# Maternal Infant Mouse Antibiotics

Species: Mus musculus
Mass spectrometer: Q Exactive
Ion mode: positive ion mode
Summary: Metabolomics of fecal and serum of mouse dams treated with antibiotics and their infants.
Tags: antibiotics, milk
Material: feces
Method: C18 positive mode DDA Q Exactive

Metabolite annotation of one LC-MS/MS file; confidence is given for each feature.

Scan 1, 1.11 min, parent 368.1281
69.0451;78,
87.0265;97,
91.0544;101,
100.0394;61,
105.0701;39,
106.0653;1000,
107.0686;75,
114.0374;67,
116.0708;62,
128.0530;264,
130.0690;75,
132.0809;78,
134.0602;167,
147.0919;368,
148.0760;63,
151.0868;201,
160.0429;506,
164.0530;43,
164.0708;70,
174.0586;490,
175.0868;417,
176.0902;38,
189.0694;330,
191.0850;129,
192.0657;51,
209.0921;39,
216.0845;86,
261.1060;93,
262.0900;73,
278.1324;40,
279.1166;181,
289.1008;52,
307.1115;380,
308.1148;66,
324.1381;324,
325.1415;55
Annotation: Ion C16H22N3O5S+, likely [M+H]+ of C16H21N3O5S; structure open. Likely class: Carboxylic acids and derivatives. (p = 0.93).
Peak formulas, by exact mass: 324.1381 C15H22N3O3S+ (CO2 lost) | 307.1115 C15H19N2O3S+ (CH3NO2 lost) | 289.1008 C15H17N2O2S+ (CH5NO3 lost) | 279.1166 C14H19N2O2S+ (C2H3NO3 lost) | 262.0900 C14H16NO2S+ | 261.1060 C14H17N2OS+ | 216.0845 C13H14NS+ | 192.0657 C10H10NO3+ | 175.0868 C10H11N2O+ | 174.0586 C7H12NO2S+ | 164.0708 C9H10NO2+ | 164.0530 C9H10NS+ | 160.0429 C6H10NO2S+ | 151.0868 C8H11N2O+ | 148.0760 C9H10NO+ | 147.0919 C9H11N2+ | 134.0602 C8H8NO+ | 132.0809 C9H10N+ | 130.0690 C6H12NS+ | 128.0530 C6H10NS+ | 116.0708 C5H10NO2+ | 114.0374 C5H8NS+ | 106.0653 C7H8N+ | 100.0394 C4H6NO2+ | 91.0544 C7H7+ | 87.0265 C4H7S+ | 69.0451 C3H5N2+
Structure candidates for C16H21N3O5S [M+H]+, most likely first: 48% CC1(C)SC(C(NC(=O)C(N)c2ccccc2)C(=O)O)NC1C(=O)O | 52% other

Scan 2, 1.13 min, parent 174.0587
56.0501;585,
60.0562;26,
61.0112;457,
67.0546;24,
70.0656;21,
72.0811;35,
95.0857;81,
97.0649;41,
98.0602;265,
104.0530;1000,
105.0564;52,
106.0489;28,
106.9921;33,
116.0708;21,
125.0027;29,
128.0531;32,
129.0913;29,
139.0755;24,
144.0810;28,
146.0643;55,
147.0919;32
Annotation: Composition C7H12NO2S+; not identified further. Likely class: Carboxylic acids and derivatives. (p = 1.00).
Peak formulas, by exact mass: 146.0643 C6H12NOS+ (CO lost) | 104.0530 C4H10NS+ (C3H2O2 lost) | 98.0602 C5H8NO+ (C2H4OS lost) | 97.0649 C6H9O+ (CH3NOS lost) | 95.0857 C7H11+ (HNO2S lost) | 61.0112 C2H5S+ | 56.0501 C3H6N+

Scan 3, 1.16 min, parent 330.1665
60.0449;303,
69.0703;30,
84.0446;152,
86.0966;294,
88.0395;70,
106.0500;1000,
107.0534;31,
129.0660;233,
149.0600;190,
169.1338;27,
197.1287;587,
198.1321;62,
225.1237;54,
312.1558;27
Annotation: Ion C14H24N3O6+, likely [M+H]+ of C14H23N3O6; structure open. (p = 0.85).
Peak formulas, by exact mass: 225.1237 C11H17N2O3+ | 197.1287 C10H17N2O2+ | 149.0600 C9H9O2+ | 129.0660 C5H9N2O2+ | 106.0500 C3H8NO3+ | 88.0395 C3H6NO2+ | 86.0966 C5H12N+ | 84.0446 C4H6NO+ | 60.0449 C2H6NO+
Structure candidates, most likely first: 9% CC(C)CC(NC(=O)C1CCC(=O)N1)C(=O)NC(CO)C(=O)O as [M+H]+ (in silico) | 6% Glu-Leu-Ser, CC(C)CC(NC(=O)C(N)CCC(=O)O)C(=O)NC(CO)C(=O)O as [M+H-H2O]+ | 85% other

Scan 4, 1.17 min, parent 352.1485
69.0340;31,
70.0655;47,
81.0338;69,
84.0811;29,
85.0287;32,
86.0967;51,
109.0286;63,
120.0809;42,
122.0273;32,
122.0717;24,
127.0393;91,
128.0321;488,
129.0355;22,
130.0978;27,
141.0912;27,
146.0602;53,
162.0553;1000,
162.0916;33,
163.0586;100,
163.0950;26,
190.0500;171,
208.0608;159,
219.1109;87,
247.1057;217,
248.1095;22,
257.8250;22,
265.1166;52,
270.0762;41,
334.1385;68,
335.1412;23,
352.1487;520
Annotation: Ion C14H23N3NaO6+, likely [M+Na]+ of C14H23N3O6; structure open. Another ion of the same compound would help confirm this. (p = 0.90).
Peak formulas, by exact mass: 352.1487 C14H23N3NaO6+ precursor | 334.1385 C14H21N3NaO5+ (H2O lost) | 265.1166 C11H18N2NaO4+ (C3H5NO2 lost) | 247.1057 C11H16N2NaO3+ | 219.1109 C10H16N2NaO2+ | 208.0608 C10H10NO4+ | 190.0500 C10H8NO3+ | 162.0553 C9H8NO2+ | 146.0602 C9H8NO+ | 128.0321 C3H7NNaO3+ | 127.0393 C6H7O3+ | 120.0809 C8H10N+ | 109.0286 C6H5O2+ | 86.0967 C5H12N+ | 81.0338 C5H5O+ | 70.0655 C4H8N+

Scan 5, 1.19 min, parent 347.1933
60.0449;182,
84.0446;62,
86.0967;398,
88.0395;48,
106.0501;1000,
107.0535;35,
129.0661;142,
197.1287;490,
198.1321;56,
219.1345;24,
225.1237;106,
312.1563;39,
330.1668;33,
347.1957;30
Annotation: Ion C14H27N4O6+, likely [M+NH4]+ of C14H23N3O6; structure open. (p = 0.97).
Peak formulas, by exact mass: 347.1957 C14H27N4O6+ precursor | 225.1237 C11H17N2O3+ | 197.1287 C10H17N2O2+ | 129.0661 C5H9N2O2+ | 106.0501 C3H8NO3+ | 88.0395 C3H6NO2+ | 86.0967 C5H12N+ | 84.0446 C4H6NO+ | 60.0449 C2H6NO+
Structure candidates, most likely first: 5% Gln-Ile-Ser, CCC(C)C(NC(=O)C(N)CCC(N)=O)C(=O)NC(CO)C(=O)O as [M+H]+ | 5% Gln-Leu-Ser, CC(C)CC(NC(=O)C(N)CCC(N)=O)C(=O)NC(CO)C(=O)O as [M+H]+ | 4% CC(C)CC(NC(=O)C1CCC(=O)N1)C(=O)NC(CO)C(=O)O as [M+NH4]+ (in silico) | 86% other

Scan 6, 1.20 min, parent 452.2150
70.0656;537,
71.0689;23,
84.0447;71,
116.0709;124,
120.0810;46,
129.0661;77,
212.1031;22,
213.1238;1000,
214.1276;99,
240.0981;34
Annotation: Composition C20H30N5O7+; not identified further. Likely class: Polypeptides. (p = 1.00).
Peak formulas, by exact mass: 213.1238 C10H17N2O3+ | 129.0661 C5H9N2O2+ | 120.0810 C8H10N+ | 116.0709 C5H10NO2+ | 84.0447 C4H6NO+ | 70.0656 C4H8N+

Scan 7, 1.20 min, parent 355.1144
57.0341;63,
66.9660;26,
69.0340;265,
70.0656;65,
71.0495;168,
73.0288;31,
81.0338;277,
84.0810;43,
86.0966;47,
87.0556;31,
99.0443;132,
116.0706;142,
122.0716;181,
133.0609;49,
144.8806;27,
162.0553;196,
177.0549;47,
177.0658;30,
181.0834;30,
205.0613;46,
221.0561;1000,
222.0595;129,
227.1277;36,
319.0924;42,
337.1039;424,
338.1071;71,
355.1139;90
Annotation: C15H19N2O8+ fits the precursor and fragments; [M+H]+ of C15H18N2O8. Structure not assigned.
Peak formulas, by exact mass: 355.1139 C15H19N2O8+ precursor | 337.1039 C15H17N2O7+ (H2O lost) | 319.0924 C15H15N2O6+ (2 H2O lost) | 221.0561 C10H9N2O4+ | 205.0613 C10H9N2O3+ | 177.0549 C10H9O3+ | 162.0553 C9H8NO2+ | 133.0609 C4H9N2O3+ | 116.0706 C5H10NO2+ | 99.0443 C5H7O2+ | 86.0966 C5H12N+ | 84.0810 C5H10N+ | 81.0338 C5H5O+ | 71.0495 C4H7O+ | 70.0656 C4H8N+ | 69.0340 C4H5O+ | 57.0341 C3H5O+

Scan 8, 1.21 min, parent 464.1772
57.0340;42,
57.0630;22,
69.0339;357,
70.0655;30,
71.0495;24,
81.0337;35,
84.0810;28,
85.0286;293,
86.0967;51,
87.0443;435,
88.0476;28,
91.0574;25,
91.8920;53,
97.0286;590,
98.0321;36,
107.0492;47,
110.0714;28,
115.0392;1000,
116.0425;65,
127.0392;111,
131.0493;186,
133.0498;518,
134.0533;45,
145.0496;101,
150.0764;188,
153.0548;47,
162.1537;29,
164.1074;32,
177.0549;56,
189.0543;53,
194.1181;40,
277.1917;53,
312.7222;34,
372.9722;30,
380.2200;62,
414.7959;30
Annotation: Composition C19H30NO12+; not identified further. Likely class: Organooxygen compounds. (p = 1.00).
Peak formulas, by exact mass: 189.0543 C11H9O3+ | 177.0549 C10H9O3+ | 153.0548 C8H9O3+ | 150.0764 C5H12NO4+ | 145.0496 C6H9O4+ | 133.0498 C5H9O4+ | 131.0493 C9H7O+ | 127.0392 C6H7O3+ | 115.0392 C5H7O3+ | 107.0492 C7H7O+ | 97.0286 C5H5O2+ | 87.0443 C4H7O2+ | 85.0286 C4H5O2+ | 69.0339 C4H5O+ | 57.0340 C3H5O+

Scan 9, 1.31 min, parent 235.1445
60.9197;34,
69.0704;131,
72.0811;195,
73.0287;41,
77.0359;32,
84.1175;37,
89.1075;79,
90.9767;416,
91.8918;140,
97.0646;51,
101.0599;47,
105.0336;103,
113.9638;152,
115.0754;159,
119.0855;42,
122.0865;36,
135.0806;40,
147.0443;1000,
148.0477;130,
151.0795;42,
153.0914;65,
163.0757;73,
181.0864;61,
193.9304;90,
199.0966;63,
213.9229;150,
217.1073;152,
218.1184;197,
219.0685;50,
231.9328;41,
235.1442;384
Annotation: Ion C13H19N2O2+, likely [M+H]+ of C13H18N2O2; structure open. (p = 0.95).
Peak formulas, by exact mass: 235.1442 C13H19N2O2+ precursor | 218.1184 C13H16NO2+ (NH3 lost) | 163.0757 C10H11O2+ (C3H8N2 lost) | 153.0914 C9H13O2+ (C4H6N2 lost) | 147.0443 C9H7O2+ (C4H12N2 lost) | 119.0855 C9H11+ | 115.0754 C6H11O2+ | 105.0336 C7H5O+ | 101.0599 C5H9O2+ | 97.0646 C6H9O+ | 89.1075 C4H13N2+ | 73.0287 C3H5O2+ | 72.0811 C4H10N+ | 69.0704 C5H9+
Structure candidates for C13H18N2O2 [M+H]+, most likely first: 8% Coumaroyl putrescin, NCCCCNC(=O)C=Cc1ccc(O)cc1 | 6% N-(4-aminobutyl)-3-(3-hydroxyphenyl)prop-2-enamide, NCCCCNC(=O)C=Cc1cccc(O)c1 | 86% other

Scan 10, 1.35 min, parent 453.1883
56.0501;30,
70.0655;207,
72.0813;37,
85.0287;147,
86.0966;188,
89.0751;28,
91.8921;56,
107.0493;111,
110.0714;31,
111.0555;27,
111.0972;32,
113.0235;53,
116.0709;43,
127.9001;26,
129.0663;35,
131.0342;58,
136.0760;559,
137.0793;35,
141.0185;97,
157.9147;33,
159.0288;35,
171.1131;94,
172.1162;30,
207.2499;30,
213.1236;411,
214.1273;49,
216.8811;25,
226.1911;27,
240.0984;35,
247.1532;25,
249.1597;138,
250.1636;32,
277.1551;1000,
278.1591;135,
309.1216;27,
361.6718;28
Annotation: Ion C21H29N2O9+, likely [M+H]+ of C21H28N2O9; structure open. Likely class: Organooxygen compounds. (p = 0.95).
Peak formulas, by exact mass: 277.1551 C15H21N2O3+ | 249.1597 C14H21N2O2+ | 213.1236 C10H17N2O3+ | 171.1131 C8H15N2O2+ | 141.0185 C6H5O4+ | 136.0760 C8H10NO+ | 131.0342 C5H7O4+ | 116.0709 C5H10NO2+ | 113.0235 C5H5O3+ | 107.0493 C7H7O+ | 86.0966 C5H12N+ | 85.0287 C4H5O2+ | 70.0655 C4H8N+
Structure candidates for C21H28N2O9 [M+H]+, most likely first: 16% CC(C)CC1NC(=O)C(Cc2ccc(OC3OC(C(=O)O)C(O)C(O)C3O)cc2)NC1=O (in silico) | 5% CCC(C)C1NC(=O)C(Cc2ccc(OC3OC(C(=O)O)C(O)C(O)C3O)cc2)NC1=O (in silico) | 79% other

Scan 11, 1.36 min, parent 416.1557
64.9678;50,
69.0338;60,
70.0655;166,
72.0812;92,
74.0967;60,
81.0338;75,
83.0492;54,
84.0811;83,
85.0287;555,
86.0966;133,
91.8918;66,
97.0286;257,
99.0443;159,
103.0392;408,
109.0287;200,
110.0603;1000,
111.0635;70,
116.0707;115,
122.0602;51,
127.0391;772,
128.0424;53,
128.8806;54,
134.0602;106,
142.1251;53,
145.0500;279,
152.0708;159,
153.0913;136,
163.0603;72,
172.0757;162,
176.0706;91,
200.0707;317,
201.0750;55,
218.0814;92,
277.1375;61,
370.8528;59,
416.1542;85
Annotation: Composition C18H26NO10+; not identified further. Likely class: Saccharolipids. (p = 1.00).
Peak formulas, by exact mass: 416.1542 C18H26NO10+ precursor | 218.0814 C12H12NO3+ | 200.0707 C12H10NO2+ | 176.0706 C10H10NO2+ | 172.0757 C11H10NO+ | 163.0603 C6H11O5+ | 153.0913 C9H13O2+ | 152.0708 C8H10NO2+ | 145.0500 C6H9O4+ | 134.0602 C8H8NO+ | 127.0391 C6H7O3+ | 122.0602 C7H8NO+ | 116.0707 C5H10NO2+ | 110.0603 C6H8NO+ | 109.0287 C6H5O2+ | 103.0392 C4H7O3+ | 99.0443 C5H7O2+ | 97.0286 C5H5O2+ | 86.0966 C5H12N+ | 85.0287 C4H5O2+ | 84.0811 C5H10N+ | 83.0492 C5H7O+ | 81.0338 C5H5O+ | 74.0967 C4H12N+ | 72.0812 C4H10N+ | 70.0655 C4H8N+ | 69.0338 C4H5O+

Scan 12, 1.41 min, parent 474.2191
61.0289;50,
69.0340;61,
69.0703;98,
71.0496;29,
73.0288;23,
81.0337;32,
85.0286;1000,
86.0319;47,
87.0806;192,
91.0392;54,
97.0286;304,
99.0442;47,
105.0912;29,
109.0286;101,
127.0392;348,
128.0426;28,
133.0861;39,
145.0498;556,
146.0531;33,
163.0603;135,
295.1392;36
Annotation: Ion C18H36NO13+, likely [M+NH4]+ of C18H32O13; structure open. Likely class: Fatty Acyls. (p = 0.98).
Peak formulas, by exact mass: 163.0603 C6H11O5+ | 145.0498 C6H9O4+ | 127.0392 C6H7O3+ | 109.0286 C6H5O2+ | 99.0442 C5H7O2+ | 97.0286 C5H5O2+ | 91.0392 C3H7O3+ | 87.0806 C5H11O+ | 85.0286 C4H5O2+ | 69.0703 C5H9+ | 69.0340 C4H5O+ | 61.0289 C2H5O2+

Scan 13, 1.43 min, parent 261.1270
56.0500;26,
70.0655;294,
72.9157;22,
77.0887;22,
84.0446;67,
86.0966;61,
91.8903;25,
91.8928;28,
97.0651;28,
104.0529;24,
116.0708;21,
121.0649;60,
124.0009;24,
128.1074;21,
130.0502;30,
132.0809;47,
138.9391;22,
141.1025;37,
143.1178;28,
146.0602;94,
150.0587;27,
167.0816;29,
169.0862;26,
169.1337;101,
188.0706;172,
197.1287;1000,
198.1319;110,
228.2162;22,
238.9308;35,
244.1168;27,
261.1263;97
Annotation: Ion C11H21N2O3S+, likely [M+H]+ of C11H20N2O3S; structure open. Likely class: Carboxylic acids and derivatives. (p = 0.92).
Peak formulas, by exact mass: 261.1263 C11H21N2O3S+ precursor | 197.1287 C10H17N2O2+ (CH4OS lost) | 169.1337 C9H17N2O+ (C2H4O2S lost) | 146.0602 C9H8NO+ | 132.0809 C9H10N+ | 121.0649 C8H9O+ | 86.0966 C5H12N+ | 84.0446 C4H6NO+ | 70.0655 C4H8N+

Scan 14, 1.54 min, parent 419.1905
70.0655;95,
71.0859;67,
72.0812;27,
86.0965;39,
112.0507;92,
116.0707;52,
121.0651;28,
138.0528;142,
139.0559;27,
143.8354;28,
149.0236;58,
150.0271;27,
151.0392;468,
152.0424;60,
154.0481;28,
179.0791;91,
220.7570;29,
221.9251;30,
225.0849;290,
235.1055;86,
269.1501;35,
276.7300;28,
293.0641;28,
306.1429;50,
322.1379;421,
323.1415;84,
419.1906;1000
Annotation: Ion C18H28N4NaO6+, likely [M+Na]+ of C18H28N4O6; structure open. Likely class: Polypeptides. (p = 0.97).
Peak formulas, by exact mass: 419.1906 C18H28N4NaO6+ precursor | 322.1379 C13H21N3NaO5+ (C5H7NO lost) | 306.1429 C13H21N3NaO4+ | 269.1501 C13H21N2O4+ | 235.1055 C10H16N2NaO3+ | 225.0849 C8H14N2NaO4+ | 179.0791 C7H12N2NaO2+ | 154.0481 C5H9NNaO3+ | 151.0392 C8H7O3+ | 149.0236 C8H5O3+ | 138.0528 C5H9NNaO2+ | 121.0651 C8H9O+ | 116.0707 C5H10NO2+ | 112.0507 C4H6N3O+ | 86.0965 C5H12N+ | 72.0812 C4H10N+ | 71.0859 C5H11+ | 70.0655 C4H8N+

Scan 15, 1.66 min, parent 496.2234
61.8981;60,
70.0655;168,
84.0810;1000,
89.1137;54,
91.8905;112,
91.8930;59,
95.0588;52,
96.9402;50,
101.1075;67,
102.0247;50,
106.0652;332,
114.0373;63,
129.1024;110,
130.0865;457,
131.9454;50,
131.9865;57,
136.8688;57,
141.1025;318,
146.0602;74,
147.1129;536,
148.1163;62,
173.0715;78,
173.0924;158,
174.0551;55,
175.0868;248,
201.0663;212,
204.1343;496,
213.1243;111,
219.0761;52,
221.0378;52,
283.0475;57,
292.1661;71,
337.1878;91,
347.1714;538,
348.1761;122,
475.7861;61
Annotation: Ion C22H34N5O6S+, likely [M+H]+ of C22H33N5O6S; structure open. (p = 0.97).
Peak formulas, by exact mass: 347.1714 C17H23N4O4+ | 337.1878 C16H25N4O4+ | 292.1661 C15H22N3O3+ | 221.0378 C10H9N2O2S+ | 219.0761 C11H11N2O3+ | 213.1243 C10H17N2O3+ | 204.1343 C8H18N3O3+ | 175.0868 C10H11N2O+ | 174.0551 C10H8NO2+ | 173.0924 C7H13N2O3+ | 173.0715 C10H9N2O+ | 147.1129 C6H15N2O2+ | 146.0602 C9H8NO+ | 141.1025 C7H13N2O+ | 130.0865 C6H12NO2+ | 129.1024 C6H13N2O+ | 114.0373 C5H8NS+ | 106.0652 C7H8N+ | 101.1075 C5H13N2+ | 84.0810 C5H10N+ | 70.0655 C4H8N+
Structure candidates for C22H33N5O6S [M+H]+, most likely first: 22% CC1(C)SC(C(NC(=O)C(N)c2ccccc2)C(=O)NCCCCC(N)C(=O)O)NC1C(=O)O (in silico) | 78% other

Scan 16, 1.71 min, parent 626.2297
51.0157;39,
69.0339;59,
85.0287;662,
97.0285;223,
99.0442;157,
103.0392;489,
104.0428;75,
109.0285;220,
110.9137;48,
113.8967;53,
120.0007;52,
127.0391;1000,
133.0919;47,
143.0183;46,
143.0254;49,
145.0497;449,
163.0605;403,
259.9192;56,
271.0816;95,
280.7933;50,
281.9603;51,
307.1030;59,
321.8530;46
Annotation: Ion C25H40NO17+, likely [M+NH4]+ of C25H36O17; structure open. Likely class: Saccharolipids. (p = 0.98).
Peak formulas, by exact mass: 307.1030 C12H19O9+ | 271.0816 C12H15O7+ | 163.0605 C6H11O5+ | 145.0497 C6H9O4+ | 143.0183 C2H7O7+ | 127.0391 C6H7O3+ | 109.0285 C6H5O2+ | 103.0392 C4H7O3+ | 99.0442 C5H7O2+ | 97.0285 C5H5O2+ | 85.0287 C4H5O2+ | 69.0339 C4H5O+

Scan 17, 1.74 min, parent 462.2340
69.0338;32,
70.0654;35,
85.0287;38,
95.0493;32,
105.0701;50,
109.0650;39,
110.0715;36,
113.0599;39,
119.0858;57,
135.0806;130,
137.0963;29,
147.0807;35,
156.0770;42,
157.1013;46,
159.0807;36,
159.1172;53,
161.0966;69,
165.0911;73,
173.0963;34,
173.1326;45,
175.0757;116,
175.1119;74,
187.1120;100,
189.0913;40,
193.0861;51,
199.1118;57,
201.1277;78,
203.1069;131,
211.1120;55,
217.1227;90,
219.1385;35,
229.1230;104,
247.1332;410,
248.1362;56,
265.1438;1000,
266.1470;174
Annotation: Ion C21H36NO10+, likely [M+NH4]+ of C21H32O10; structure open. Likely class: Prenol lipids. (p = 0.99).
Peak formulas, by exact mass: 265.1438 C15H21O4+ | 247.1332 C15H19O3+ | 229.1230 C15H17O2+ | 217.1227 C14H17O2+ | 211.1120 C15H15O+ | 203.1069 C13H15O2+ | 201.1277 C14H17O+ | 199.1118 C14H15O+ | 193.0861 C11H13O3+ | 187.1120 C13H15O+ | 175.1119 C12H15O+ | 175.0757 C11H11O2+ | 173.1326 C13H17+ | 165.0911 C10H13O2+ | 161.0966 C11H13O+ | 159.1172 C12H15+ | 157.1013 C12H13+ | 135.0806 C9H11O+ | 119.0858 C9H11+ | 105.0701 C8H9+
Structure candidates for C21H32O10 [M+NH4]+, most likely first: 28% dihydrophaseic acid 4-O-glucoside, CC(C=CC1(O)C2(C)COC1(C)CC(OC1OC(CO)C(O)C(O)C1O)C2)=CC(=O)O | 5% CC1C2(OC3OC(CO)C(O)C(O)C3O)CC34CC(=O)OC3(CC(O)C4C)C1(C)CO2 | 67% other

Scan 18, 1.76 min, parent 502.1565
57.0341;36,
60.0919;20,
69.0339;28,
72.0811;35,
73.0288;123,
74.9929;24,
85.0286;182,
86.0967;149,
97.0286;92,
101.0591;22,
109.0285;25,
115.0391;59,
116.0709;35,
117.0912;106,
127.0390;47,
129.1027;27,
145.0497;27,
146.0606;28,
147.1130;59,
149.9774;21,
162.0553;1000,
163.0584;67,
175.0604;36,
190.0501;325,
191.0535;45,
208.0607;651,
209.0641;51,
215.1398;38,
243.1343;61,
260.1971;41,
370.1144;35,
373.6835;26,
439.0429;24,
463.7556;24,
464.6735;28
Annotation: Ion C21H28NO13+, likely [M+H]+ of C21H27NO13; structure open. Likely class: Indoles and derivatives. (p = 0.96).
Peak formulas, by exact mass: 208.0607 C10H10NO4+ | 190.0501 C10H8NO3+ | 162.0553 C9H8NO2+ | 127.0390 C6H7O3+ | 117.0912 C6H13O2+ | 115.0391 C5H7O3+ | 97.0286 C5H5O2+ | 86.0967 C5H12N+ | 85.0286 C4H5O2+ | 73.0288 C3H5O2+
